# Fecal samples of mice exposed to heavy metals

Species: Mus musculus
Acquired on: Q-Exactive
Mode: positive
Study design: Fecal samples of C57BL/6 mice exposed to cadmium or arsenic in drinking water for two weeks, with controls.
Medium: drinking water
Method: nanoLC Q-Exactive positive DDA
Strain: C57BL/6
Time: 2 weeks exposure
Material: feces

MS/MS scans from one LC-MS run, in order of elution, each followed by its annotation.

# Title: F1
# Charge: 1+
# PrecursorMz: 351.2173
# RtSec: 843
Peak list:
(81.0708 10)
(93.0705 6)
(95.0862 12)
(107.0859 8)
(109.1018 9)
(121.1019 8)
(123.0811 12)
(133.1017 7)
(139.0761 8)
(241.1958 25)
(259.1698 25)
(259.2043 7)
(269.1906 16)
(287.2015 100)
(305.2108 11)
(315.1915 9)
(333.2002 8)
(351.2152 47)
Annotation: The ion is C20H31O5+. Estimated probability 1.00.
Fragment ions: 351.2152 precursor; 287.2015 C19H27O2+ loss of CH2O2 + H2O; 269.1906 C19H25O+ loss of CH6O4; 259.1698 C17H23O2+ loss of C3H8O3; 241.1958 C18H25+; 139.0761 C8H11O2+; 133.1017 C10H13+; 123.0811 C8H11O+; 121.1019 C9H13+; 109.1018 C8H13+; 107.0859 C8H11+; 95.0862 C7H11+; 93.0705 C7H9+; 81.0708 C6H9+

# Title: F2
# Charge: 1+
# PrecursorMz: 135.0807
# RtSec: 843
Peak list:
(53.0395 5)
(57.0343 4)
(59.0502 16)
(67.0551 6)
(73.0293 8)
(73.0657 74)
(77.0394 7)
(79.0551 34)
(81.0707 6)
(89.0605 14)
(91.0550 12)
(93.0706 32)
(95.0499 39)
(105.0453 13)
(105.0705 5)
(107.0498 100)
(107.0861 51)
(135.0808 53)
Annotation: The ion is C9H11O+. Estimated probability 1.00.
Fragment ions: 135.0808 precursor; 107.0861 C8H11+ loss of CO; 107.0498 C7H7O+ loss of C2H4; 105.0705 C8H9+ loss of CH2O; 95.0499 C6H7O+ loss of C3H4; 93.0706 C7H9+ loss of C2H2O; 91.0550 C7H7+ loss of C2H4O; 81.0707 C6H9+ loss of C3H2O; 79.0551 C6H7+ loss of C3H4O; 77.0394 C6H5+ loss of C3H6O; 67.0551 C5H7+ loss of C4H4O; 59.0502 C3H7O+ loss of C6H4; 53.0395 C4H5+ loss of C5H6O

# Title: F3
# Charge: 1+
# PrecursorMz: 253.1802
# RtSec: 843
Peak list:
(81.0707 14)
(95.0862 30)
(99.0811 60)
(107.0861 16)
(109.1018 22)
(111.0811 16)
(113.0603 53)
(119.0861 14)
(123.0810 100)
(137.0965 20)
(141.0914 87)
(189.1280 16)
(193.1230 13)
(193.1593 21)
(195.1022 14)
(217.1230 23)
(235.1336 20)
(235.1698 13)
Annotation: The ion is C15H25O3+. Estimated probability 1.00.
Fragment ions: 235.1698 C15H23O2+ loss of H2O; 195.1022 C11H15O3+ loss of C4H10; 193.1593 C13H21O+ loss of C2H4O2; 193.1230 C12H17O2+ loss of C3H8O; 189.1280 C13H17O+ loss of C2H8O2; 141.0914 C8H13O2+; 137.0965 C9H13O+; 123.0810 C8H11O+; 119.0861 C9H11+; 113.0603 C6H9O2+; 111.0811 C7H11O+; 109.1018 C8H13+; 107.0861 C8H11+; 99.0811 C6H11O+; 95.0862 C7H11+; 81.0707 C6H9+

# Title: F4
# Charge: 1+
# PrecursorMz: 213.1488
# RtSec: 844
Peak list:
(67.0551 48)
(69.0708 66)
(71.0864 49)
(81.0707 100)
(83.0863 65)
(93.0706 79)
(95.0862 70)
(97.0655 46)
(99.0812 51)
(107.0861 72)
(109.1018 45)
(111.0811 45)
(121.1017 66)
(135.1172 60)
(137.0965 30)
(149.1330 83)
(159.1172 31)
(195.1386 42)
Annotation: The ion is C12H21O3+. Estimated probability 1.00.
Fragment ions: 195.1386 C12H19O2+ loss of H2O; 159.1172 C12H15+ loss of 3 H2O; 149.1330 C11H17+ loss of CH2O2 + H2O; 137.0965 C9H13O+ loss of C3H8O2; 135.1172 C10H15+ loss of C2H6O3; 121.1017 C9H13+ loss of C3H8O3; 111.0811 C7H11O+; 109.1018 C8H13+; 107.0861 C8H11+; 99.0812 C6H11O+; 97.0655 C6H9O+; 95.0862 C7H11+; 93.0706 C7H9+; 83.0863 C6H11+; 81.0707 C6H9+; 71.0864 C5H11+; 69.0708 C5H9+; 67.0551 C5H7+

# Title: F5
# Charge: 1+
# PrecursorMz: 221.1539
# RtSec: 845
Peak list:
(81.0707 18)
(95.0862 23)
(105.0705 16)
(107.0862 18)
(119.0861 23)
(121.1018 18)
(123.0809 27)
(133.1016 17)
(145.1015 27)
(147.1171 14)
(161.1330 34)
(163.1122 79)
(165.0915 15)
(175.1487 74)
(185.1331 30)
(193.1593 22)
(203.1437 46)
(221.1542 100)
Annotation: The ion is C14H21O2+. Estimated probability 1.00.
Fragment ions: 221.1542 precursor; 203.1437 C14H19O+ loss of H2O; 193.1593 C13H21O+ loss of CO; 185.1331 C14H17+ loss of 2 H2O; 175.1487 C13H19+ loss of CH2O2; 165.0915 C10H13O2+ loss of C4H8; 163.1122 C11H15O+ loss of C3H6O; 161.1330 C12H17+ loss of C2H4O2; 147.1171 C11H15+ loss of C3H6O2; 145.1015 C11H13+ loss of C3H8O2; 133.1016 C10H13+ loss of C4H8O2; 123.0809 C8H11O+ loss of C6H10O; 121.1018 C9H13+; 119.0861 C9H11+; 107.0862 C8H11+; 105.0705 C8H9+; 95.0862 C7H11+; 81.0707 C6H9+

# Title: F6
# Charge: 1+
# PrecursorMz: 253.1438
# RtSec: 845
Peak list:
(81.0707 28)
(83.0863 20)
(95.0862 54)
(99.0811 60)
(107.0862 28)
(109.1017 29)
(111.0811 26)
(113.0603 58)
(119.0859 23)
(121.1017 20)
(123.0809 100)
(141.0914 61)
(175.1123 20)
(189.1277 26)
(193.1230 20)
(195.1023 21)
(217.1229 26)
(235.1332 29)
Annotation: The ion is C14H21O4+. Estimated probability 0.99.
Fragment ions: 235.1332 C14H19O3+ loss of H2O; 217.1229 C14H17O2+ loss of 2 H2O; 195.1023 C11H15O3+ loss of C3H6O; 193.1230 C12H17O2+ loss of C2H4O2; 189.1277 C13H17O+ loss of CH2O2 + H2O; 175.1123 C12H15O+ loss of C2H6O3; 141.0914 C8H13O2+; 123.0809 C8H11O+; 121.1017 C9H13+; 119.0859 C9H11+; 113.0603 C6H9O2+; 111.0811 C7H11O+; 109.1017 C8H13+; 107.0862 C8H11+; 99.0811 C6H11O+; 95.0862 C7H11+; 83.0863 C6H11+; 81.0707 C6H9+

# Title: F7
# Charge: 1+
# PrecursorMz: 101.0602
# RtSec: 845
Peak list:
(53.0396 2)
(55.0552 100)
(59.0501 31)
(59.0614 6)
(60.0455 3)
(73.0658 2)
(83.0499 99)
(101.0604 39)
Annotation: The ion is C5H9O2+. Estimated probability 1.00.
Fragment ions: 101.0604 precursor; 83.0499 C5H7O+ loss of H2O; 59.0501 C3H7O+ loss of C2H2O; 55.0552 C4H7+ loss of CH2O2

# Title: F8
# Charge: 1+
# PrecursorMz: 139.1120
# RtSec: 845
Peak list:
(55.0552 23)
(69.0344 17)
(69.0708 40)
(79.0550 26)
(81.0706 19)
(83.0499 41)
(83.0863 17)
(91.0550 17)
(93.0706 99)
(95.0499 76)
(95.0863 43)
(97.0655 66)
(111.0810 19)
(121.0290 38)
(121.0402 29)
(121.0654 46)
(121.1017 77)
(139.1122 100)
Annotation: The ion is C9H15O+. Possibly formed in the source. Estimated probability 1.00.
Fragment ions: 139.1122 precursor; 121.1017 C9H13+ loss of H2O; 111.0810 C7H11O+ loss of C2H4; 97.0655 C6H9O+ loss of C3H6; 95.0863 C7H11+ loss of C2H4O; 95.0499 C6H7O+ loss of C3H8; 93.0706 C7H9+ loss of C2H6O; 91.0550 C7H7+ loss of C2H8O; 83.0863 C6H11+ loss of C3H4O; 83.0499 C5H7O+ loss of C4H8; 81.0706 C6H9+ loss of C3H6O; 79.0550 C6H7+ loss of C3H8O; 69.0708 C5H9+ loss of C4H6O; 69.0344 C4H5O+ loss of C5H10; 55.0552 C4H7+ loss of C5H8O

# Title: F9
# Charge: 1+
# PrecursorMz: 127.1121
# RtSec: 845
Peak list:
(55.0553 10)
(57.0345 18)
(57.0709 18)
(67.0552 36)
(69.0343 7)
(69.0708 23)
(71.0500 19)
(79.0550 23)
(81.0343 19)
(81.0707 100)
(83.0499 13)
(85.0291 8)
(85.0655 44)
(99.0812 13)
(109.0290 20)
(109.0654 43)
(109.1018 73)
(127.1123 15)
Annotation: The ion is C8H15O+. Estimated probability 1.00.
Fragment ions: 127.1123 precursor; 109.1018 C8H13+ loss of H2O; 99.0812 C6H11O+ loss of C2H4; 85.0655 C5H9O+ loss of C3H6; 83.0499 C5H7O+ loss of C3H8; 81.0707 C6H9+ loss of C2H6O; 79.0550 C6H7+ loss of C2H8O; 71.0500 C4H7O+ loss of C4H8; 69.0708 C5H9+ loss of C3H6O; 69.0343 C4H5O+ loss of C4H10; 67.0552 C5H7+ loss of C3H8O; 57.0709 C4H9+ loss of C4H6O; 57.0345 C3H5O+ loss of C5H10; 55.0553 C4H7+ loss of C4H8O

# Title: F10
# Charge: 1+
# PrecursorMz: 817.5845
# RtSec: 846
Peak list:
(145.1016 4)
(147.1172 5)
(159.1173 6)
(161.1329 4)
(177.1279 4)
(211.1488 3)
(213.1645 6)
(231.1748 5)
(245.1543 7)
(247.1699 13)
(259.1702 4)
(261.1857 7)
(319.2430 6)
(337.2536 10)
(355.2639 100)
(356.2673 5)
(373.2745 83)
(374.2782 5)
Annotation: The ion is C48H81O10+. Estimated probability 1.00.
Fragment ions: 373.2745 C24H37O3+; 355.2639 C24H35O2+; 337.2536 C24H33O+; 319.2430 C24H31+; 261.1857 C17H25O2+; 259.1702 C17H23O2+; 247.1699 C16H23O2+; 245.1543 C16H21O2+; 231.1748 C16H23O+; 213.1645 C16H21+; 161.1329 C12H17+; 159.1173 C12H15+; 147.1172 C11H15+; 145.1016 C11H13+
Candidates for C24H40O5 [2M+H]+, with the chance of each: cholic acid, CC(CCC(=O)O)C1CCC2C3C(O)CC4CC(O)CCC4(C)C3CC(O)C12C: 30%; other: 70%

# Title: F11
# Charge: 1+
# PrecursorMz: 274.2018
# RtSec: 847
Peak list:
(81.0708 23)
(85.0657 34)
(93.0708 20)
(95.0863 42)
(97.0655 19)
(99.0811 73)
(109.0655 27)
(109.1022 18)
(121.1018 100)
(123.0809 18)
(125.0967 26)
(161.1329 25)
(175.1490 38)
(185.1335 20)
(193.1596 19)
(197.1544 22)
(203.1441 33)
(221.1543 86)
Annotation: Likely formula C14H24O4 ([M+NH4]+, ion C14H28NO4+). Estimated probability 0.98.
Fragment ions: 221.1543 C14H21O2+ loss of 2 H2O + NH3; 203.1441 C14H19O+ loss of H9NO3; 197.1544 C12H21O2+ loss of C2H7NO2; 193.1596 C13H21O+ loss of CH7NO3; 185.1335 C14H17+ loss of H11NO4; 175.1490 C13H19+ loss of CH9NO4; 161.1329 C12H17+; 125.0967 C8H13O+; 123.0809 C8H11O+; 121.1018 C9H13+; 109.1022 C8H13+; 109.0655 C7H9O+; 99.0811 C6H11O+; 97.0655 C6H9O+; 95.0863 C7H11+; 93.0708 C7H9+; 85.0657 C5H9O+; 81.0708 C6H9+

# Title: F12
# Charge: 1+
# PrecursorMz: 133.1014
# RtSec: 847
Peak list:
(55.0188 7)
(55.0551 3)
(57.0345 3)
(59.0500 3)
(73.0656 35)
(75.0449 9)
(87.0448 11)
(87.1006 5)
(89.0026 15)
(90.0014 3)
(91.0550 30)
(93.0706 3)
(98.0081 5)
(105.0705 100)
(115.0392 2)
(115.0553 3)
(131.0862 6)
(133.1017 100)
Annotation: The ion is C10H13+. Estimated probability 1.00.
Fragment ions: 133.1017 precursor; 105.0705 C8H9+ loss of C2H4; 91.0550 C7H7+ loss of C3H6

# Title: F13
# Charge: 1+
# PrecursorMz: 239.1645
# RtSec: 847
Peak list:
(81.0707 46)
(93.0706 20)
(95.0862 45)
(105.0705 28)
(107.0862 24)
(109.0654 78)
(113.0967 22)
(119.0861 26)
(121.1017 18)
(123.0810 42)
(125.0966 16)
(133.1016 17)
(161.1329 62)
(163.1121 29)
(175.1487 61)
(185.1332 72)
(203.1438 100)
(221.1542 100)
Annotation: The ion is C14H23O3+. Estimated probability 1.00.
Fragment ions: 221.1542 C14H21O2+ loss of H2O; 203.1438 C14H19O+ loss of 2 H2O; 185.1332 C14H17+ loss of 3 H2O; 175.1487 C13H19+ loss of CH2O2 + H2O; 163.1121 C11H15O+ loss of C3H8O2; 161.1329 C12H17+ loss of C2H6O3; 133.1016 C10H13+; 125.0966 C8H13O+; 123.0810 C8H11O+; 121.1017 C9H13+; 119.0861 C9H11+; 113.0967 C7H13O+; 109.0654 C7H9O+; 107.0862 C8H11+; 105.0705 C8H9+; 95.0862 C7H11+; 93.0706 C7H9+; 81.0707 C6H9+

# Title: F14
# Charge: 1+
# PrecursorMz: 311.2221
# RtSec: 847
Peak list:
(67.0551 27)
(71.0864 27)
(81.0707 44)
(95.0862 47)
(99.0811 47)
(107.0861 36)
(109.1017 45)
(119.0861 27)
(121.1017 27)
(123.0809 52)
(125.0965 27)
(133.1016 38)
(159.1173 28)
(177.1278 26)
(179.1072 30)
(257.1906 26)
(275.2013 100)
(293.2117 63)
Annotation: The ion is C18H31O4+. Estimated probability 1.00.
Fragment ions: 293.2117 C18H29O3+ loss of H2O; 275.2013 C18H27O2+ loss of 2 H2O; 257.1906 C18H25O+ loss of 3 H2O; 179.1072 C11H15O2+; 177.1278 C12H17O+; 159.1173 C12H15+; 133.1016 C10H13+; 125.0965 C8H13O+; 123.0809 C8H11O+; 121.1017 C9H13+; 119.0861 C9H11+; 109.1017 C8H13+; 107.0861 C8H11+; 99.0811 C6H11O+; 95.0862 C7H11+; 81.0707 C6H9+; 71.0864 C5H11+; 67.0551 C5H7+

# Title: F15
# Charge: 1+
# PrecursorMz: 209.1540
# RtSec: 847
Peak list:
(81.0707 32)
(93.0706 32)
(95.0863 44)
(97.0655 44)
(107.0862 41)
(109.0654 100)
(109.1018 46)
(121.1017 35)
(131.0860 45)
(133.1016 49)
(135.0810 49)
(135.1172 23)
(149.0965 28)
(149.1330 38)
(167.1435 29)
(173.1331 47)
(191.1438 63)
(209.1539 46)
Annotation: The ion is C13H21O2+. Estimated probability 1.00.
Fragment ions: 209.1539 precursor; 191.1438 C13H19O+ loss of H2O; 173.1331 C13H17+ loss of 2 H2O; 167.1435 C11H19O+ loss of C2H2O; 149.1330 C11H17+ loss of C2H4O2; 149.0965 C10H13O+ loss of C3H8O; 135.1172 C10H15+ loss of C3H6O2; 135.0810 C9H11O+ loss of C4H10O; 133.1016 C10H13+ loss of C3H8O2; 131.0860 C10H11+ loss of C3H10O2; 121.1017 C9H13+ loss of C4H8O2; 109.1018 C8H13+; 109.0654 C7H9O+; 107.0862 C8H11+; 97.0655 C6H9O+; 95.0863 C7H11+; 93.0706 C7H9+; 81.0707 C6H9+

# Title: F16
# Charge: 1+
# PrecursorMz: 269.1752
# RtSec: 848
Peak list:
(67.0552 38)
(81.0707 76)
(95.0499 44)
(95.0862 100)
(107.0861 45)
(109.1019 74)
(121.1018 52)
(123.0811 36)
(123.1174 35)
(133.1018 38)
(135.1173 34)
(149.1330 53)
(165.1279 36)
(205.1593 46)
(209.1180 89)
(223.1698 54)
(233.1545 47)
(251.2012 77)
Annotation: The ion is C15H25O4+. Estimated probability 0.99.
Fragment ions: 233.1545 C15H21O2+ loss of 2 H2O; 223.1698 C14H23O2+ loss of CH2O2; 209.1180 C12H17O3+ loss of C3H8O; 205.1593 C14H21O+ loss of CH2O2 + H2O; 165.1279 C11H17O+; 149.1330 C11H17+; 135.1173 C10H15+; 133.1018 C10H13+; 123.1174 C9H15+; 123.0811 C8H11O+; 121.1018 C9H13+; 109.1019 C8H13+; 107.0861 C8H11+; 95.0862 C7H11+; 95.0499 C6H7O+; 81.0707 C6H9+; 67.0552 C5H7+

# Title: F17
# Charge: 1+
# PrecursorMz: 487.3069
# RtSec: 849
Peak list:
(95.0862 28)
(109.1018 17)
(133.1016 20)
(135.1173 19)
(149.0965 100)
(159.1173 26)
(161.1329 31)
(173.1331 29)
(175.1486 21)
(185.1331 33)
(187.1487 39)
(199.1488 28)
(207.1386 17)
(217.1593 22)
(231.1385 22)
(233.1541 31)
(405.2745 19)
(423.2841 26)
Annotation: The ion is C29H43O6+. Estimated probability 1.00.
Fragment ions: 233.1541 C15H21O2+; 231.1385 C15H19O2+; 217.1593 C15H21O+; 207.1386 C13H19O2+; 199.1488 C15H19+; 187.1487 C14H19+; 185.1331 C14H17+; 175.1486 C13H19+; 173.1331 C13H17+; 161.1329 C12H17+; 159.1173 C12H15+; 149.0965 C10H13O+; 135.1173 C10H15+; 133.1016 C10H13+; 109.1018 C8H13+; 95.0862 C7H11+

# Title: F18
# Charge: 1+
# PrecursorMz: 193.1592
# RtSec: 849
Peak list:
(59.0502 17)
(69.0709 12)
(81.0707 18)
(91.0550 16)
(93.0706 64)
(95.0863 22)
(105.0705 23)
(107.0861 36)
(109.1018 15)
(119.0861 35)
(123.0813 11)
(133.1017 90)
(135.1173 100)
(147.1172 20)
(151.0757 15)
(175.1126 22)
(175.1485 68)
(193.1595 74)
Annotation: The ion is C13H21O+. Possibly formed in the source. Estimated probability 1.00.
Fragment ions: 193.1595 precursor; 175.1485 C13H19+ loss of H2O; 147.1172 C11H15+ loss of C2H6O; 135.1173 C10H15+ loss of C3H6O; 133.1017 C10H13+ loss of C3H8O; 123.0813 C8H11O+ loss of C5H10; 119.0861 C9H11+ loss of C4H10O; 109.1018 C8H13+ loss of C5H8O; 107.0861 C8H11+ loss of C5H10O; 105.0705 C8H9+ loss of C5H12O; 95.0863 C7H11+ loss of C6H10O; 93.0706 C7H9+; 91.0550 C7H7+; 81.0707 C6H9+; 69.0709 C5H9+; 59.0502 C3H7O+

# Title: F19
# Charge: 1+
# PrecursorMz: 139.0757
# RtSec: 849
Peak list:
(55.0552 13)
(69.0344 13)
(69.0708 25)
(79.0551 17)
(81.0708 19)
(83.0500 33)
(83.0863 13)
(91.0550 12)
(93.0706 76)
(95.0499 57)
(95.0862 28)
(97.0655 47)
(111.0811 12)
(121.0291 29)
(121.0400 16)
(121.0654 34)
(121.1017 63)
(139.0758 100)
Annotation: Likely formula C8H10O2 ([M+H]+, ion C8H11O2+). Estimated probability 0.96.
Fragment ions: 139.0758 precursor; 121.0654 C8H9O+ loss of H2O; 111.0811 C7H11O+ loss of CO; 97.0655 C6H9O+ loss of C2H2O; 95.0862 C7H11+ loss of CO2; 95.0499 C6H7O+ loss of C2H4O; 93.0706 C7H9+ loss of CH2O2; 91.0550 C7H7+ loss of CH4O2; 83.0863 C6H11+ loss of C2O2; 83.0500 C5H7O+ loss of C3H4O; 81.0708 C6H9+ loss of C2H2O2; 79.0551 C6H7+ loss of C2H4O2; 69.0708 C5H9+ loss of C3H2O2; 69.0344 C4H5O+ loss of C4H6O; 55.0552 C4H7+ loss of C4H4O2

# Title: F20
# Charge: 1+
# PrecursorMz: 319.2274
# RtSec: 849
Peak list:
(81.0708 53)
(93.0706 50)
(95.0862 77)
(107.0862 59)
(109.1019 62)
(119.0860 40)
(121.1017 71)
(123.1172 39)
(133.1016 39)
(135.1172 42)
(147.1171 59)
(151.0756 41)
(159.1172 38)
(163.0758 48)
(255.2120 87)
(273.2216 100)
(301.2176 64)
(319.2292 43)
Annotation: The ion is C20H31O3+. Estimated probability 1.00.
Fragment ions: 319.2292 precursor; 301.2176 C20H29O2+ loss of H2O; 273.2216 C19H29O+ loss of CH2O2; 255.2120 C19H27+ loss of CH2O2 + H2O; 163.0758 C10H11O2+; 159.1172 C12H15+; 151.0756 C9H11O2+; 147.1171 C11H15+; 135.1172 C10H15+; 133.1016 C10H13+; 123.1172 C9H15+; 121.1017 C9H13+; 119.0860 C9H11+; 109.1019 C8H13+; 107.0862 C8H11+; 95.0862 C7H11+; 93.0706 C7H9+; 81.0708 C6H9+

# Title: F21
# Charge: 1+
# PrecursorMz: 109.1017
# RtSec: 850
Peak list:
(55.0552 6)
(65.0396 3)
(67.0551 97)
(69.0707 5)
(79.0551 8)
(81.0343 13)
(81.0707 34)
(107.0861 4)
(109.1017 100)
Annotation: The ion is C8H13+. Estimated probability 1.00.
Fragment ions: 109.1017 precursor; 81.0707 C6H9+ loss of C2H4; 79.0551 C6H7+ loss of C2H6; 69.0707 C5H9+ loss of C3H4; 67.0551 C5H7+ loss of C3H6; 55.0552 C4H7+ loss of C4H6

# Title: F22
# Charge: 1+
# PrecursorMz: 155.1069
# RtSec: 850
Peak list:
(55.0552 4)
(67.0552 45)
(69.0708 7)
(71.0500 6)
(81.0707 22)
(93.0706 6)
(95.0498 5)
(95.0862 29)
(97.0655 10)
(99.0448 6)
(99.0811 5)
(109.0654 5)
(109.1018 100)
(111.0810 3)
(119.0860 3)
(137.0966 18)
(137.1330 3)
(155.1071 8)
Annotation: The ion is C9H15O2+. Estimated probability 1.00.
Fragment ions: 155.1071 precursor; 137.0966 C9H13O+ loss of H2O; 109.1018 C8H13+ loss of CH2O2; 109.0654 C7H9O+ loss of C2H6O; 99.0811 C6H11O+ loss of C3H4O; 99.0448 C5H7O2+ loss of C4H8; 97.0655 C6H9O+ loss of C3H6O; 95.0862 C7H11+ loss of C2H4O2; 95.0498 C6H7O+ loss of C3H8O; 93.0706 C7H9+ loss of C2H6O2; 81.0707 C6H9+ loss of C3H6O2; 71.0500 C4H7O+ loss of C5H8O; 69.0708 C5H9+ loss of C4H6O2; 67.0552 C5H7+ loss of C4H8O2; 55.0552 C4H7+

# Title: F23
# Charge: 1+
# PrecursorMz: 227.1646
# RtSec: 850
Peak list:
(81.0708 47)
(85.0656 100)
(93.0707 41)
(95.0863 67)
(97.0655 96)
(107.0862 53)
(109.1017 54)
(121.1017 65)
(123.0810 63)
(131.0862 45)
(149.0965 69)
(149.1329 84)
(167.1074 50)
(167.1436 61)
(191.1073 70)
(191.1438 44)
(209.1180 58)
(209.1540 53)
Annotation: The ion is C13H23O3+. Estimated probability 1.00.
Fragment ions: 209.1540 C13H21O2+ loss of H2O; 191.1438 C13H19O+ loss of 2 H2O; 167.1436 C11H19O+ loss of C2H4O2; 167.1074 C10H15O2+ loss of C3H8O; 149.1329 C11H17+ loss of C2H6O3; 149.0965 C10H13O+ loss of C3H10O2; 131.0862 C10H11+ loss of C3H12O3; 123.0810 C8H11O+; 121.1017 C9H13+; 109.1017 C8H13+; 107.0862 C8H11+; 97.0655 C6H9O+; 95.0863 C7H11+; 93.0707 C7H9+; 85.0656 C5H9O+; 81.0708 C6H9+

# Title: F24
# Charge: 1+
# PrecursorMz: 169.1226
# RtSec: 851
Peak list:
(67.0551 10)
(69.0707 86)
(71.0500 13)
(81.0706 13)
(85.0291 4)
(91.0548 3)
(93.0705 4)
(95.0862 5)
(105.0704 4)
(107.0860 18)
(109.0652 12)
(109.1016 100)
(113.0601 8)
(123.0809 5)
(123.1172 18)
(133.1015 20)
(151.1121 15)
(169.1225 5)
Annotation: The ion is C10H17O2+. Estimated probability 1.00.
Fragment ions: 169.1225 precursor; 151.1121 C10H15O+ loss of H2O; 133.1015 C10H13+ loss of 2 H2O; 123.1172 C9H15+ loss of CH2O2; 123.0809 C8H11O+ loss of C2H6O; 113.0601 C6H9O2+ loss of C4H8; 109.1016 C8H13+ loss of C2H4O2; 109.0652 C7H9O+ loss of C3H8O; 107.0860 C8H11+ loss of C2H6O2; 95.0862 C7H11+ loss of C3H6O2; 93.0705 C7H9+ loss of C3H8O2; 81.0706 C6H9+ loss of C4H8O2; 71.0500 C4H7O+ loss of C6H10O; 69.0707 C5H9+; 67.0551 C5H7+

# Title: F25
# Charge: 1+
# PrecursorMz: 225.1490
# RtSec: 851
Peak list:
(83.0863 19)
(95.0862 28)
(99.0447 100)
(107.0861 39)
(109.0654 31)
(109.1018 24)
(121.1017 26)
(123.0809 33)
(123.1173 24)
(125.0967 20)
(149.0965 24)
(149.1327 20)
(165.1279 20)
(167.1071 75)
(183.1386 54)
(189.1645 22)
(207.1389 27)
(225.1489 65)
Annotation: The ion is C13H21O3+. Estimated probability 1.00.
Fragment ions: 225.1489 precursor; 207.1389 C13H19O2+ loss of H2O; 183.1386 C11H19O2+ loss of C2H2O; 167.1071 C10H15O2+ loss of C3H6O; 165.1279 C11H17O+ loss of C2H4O2; 149.1327 C11H17+ loss of C2H4O3; 149.0965 C10H13O+ loss of C3H8O2; 125.0967 C8H13O+; 123.1173 C9H15+; 123.0809 C8H11O+; 121.1017 C9H13+; 109.1018 C8H13+; 109.0654 C7H9O+; 107.0861 C8H11+; 99.0447 C5H7O2+; 95.0862 C7H11+; 83.0863 C6H11+

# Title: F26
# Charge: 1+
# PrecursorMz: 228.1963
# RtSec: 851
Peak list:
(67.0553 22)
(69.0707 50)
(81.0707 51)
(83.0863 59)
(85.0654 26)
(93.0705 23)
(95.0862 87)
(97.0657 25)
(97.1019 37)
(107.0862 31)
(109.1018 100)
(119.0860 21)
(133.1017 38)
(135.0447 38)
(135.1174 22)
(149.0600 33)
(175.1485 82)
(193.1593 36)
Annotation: The ion is C13H26NO2+. Class: Fatty Acyls. Estimated probability 1.00.
Fragment ions: 193.1593 C13H21O+ loss of H2O + NH3; 175.1485 C13H19+ loss of 2 H2O + NH3; 135.1174 C10H15+ loss of C3H11NO2; 133.1017 C10H13+ loss of C3H13NO2; 119.0860 C9H11+; 109.1018 C8H13+; 107.0862 C8H11+; 97.1019 C7H13+; 97.0657 C6H9O+; 95.0862 C7H11+; 93.0705 C7H9+; 85.0654 C5H9O+; 83.0863 C6H11+; 81.0707 C6H9+; 69.0707 C5H9+; 67.0553 C5H7+

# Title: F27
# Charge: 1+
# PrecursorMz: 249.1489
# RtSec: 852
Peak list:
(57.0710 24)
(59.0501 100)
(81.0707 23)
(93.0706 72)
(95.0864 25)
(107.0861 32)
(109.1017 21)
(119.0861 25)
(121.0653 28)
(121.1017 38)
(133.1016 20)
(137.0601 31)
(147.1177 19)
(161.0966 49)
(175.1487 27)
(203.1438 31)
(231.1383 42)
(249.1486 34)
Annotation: Likely formula C15H20O3 ([M+H]+, ion C15H21O3+). Estimated probability 0.78.
Fragment ions: 249.1486 precursor; 231.1383 C15H19O2+ loss of H2O; 203.1438 C14H19O+ loss of CH2O2; 175.1487 C13H19+ loss of C2H2O3; 161.0966 C11H13O+ loss of C4H8O2; 147.1177 C11H15+; 137.0601 C8H9O2+; 133.1016 C10H13+; 121.1017 C9H13+; 121.0653 C8H9O+; 119.0861 C9H11+; 109.1017 C8H13+; 107.0861 C8H11+; 95.0864 C7H11+; 93.0706 C7H9+; 81.0707 C6H9+; 59.0501 C3H7O+; 57.0710 C4H9+

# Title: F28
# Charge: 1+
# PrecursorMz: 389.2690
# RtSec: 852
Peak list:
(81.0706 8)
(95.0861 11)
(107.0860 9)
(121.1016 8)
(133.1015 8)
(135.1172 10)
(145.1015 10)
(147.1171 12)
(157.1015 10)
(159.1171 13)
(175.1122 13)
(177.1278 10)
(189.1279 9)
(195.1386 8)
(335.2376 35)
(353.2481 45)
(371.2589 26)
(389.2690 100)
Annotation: The ion is C24H37O4+. Estimated probability 1.00.
Fragment ions: 389.2690 precursor; 371.2589 C24H35O3+ loss of H2O; 353.2481 C24H33O2+ loss of 2 H2O; 335.2376 C24H31O+ loss of 3 H2O; 195.1386 C12H19O2+; 189.1279 C13H17O+; 177.1278 C12H17O+; 175.1122 C12H15O+; 159.1171 C12H15+; 157.1015 C12H13+; 147.1171 C11H15+; 145.1015 C11H13+; 135.1172 C10H15+; 133.1015 C10H13+; 121.1016 C9H13+; 107.0860 C8H11+; 95.0861 C7H11+; 81.0706 C6H9+

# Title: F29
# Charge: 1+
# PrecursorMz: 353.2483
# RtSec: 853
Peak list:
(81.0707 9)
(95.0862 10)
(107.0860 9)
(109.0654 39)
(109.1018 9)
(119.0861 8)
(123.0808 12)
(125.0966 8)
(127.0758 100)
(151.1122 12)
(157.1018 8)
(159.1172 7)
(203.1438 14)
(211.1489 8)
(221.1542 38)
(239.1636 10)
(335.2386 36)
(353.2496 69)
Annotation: The ion is C24H33O2+. Possibly formed in the source. Estimated probability 0.98.
Fragment ions: 353.2496 precursor; 335.2386 C24H31O+ loss of H2O; 221.1542 C14H21O2+; 211.1489 C16H19+; 203.1438 C14H19O+; 159.1172 C12H15+; 157.1018 C12H13+; 151.1122 C10H15O+; 127.0758 C7H11O2+; 125.0966 C8H13O+; 123.0808 C8H11O+; 119.0861 C9H11+; 109.1018 C8H13+; 109.0654 C7H9O+; 107.0860 C8H11+; 95.0862 C7H11+; 81.0707 C6H9+
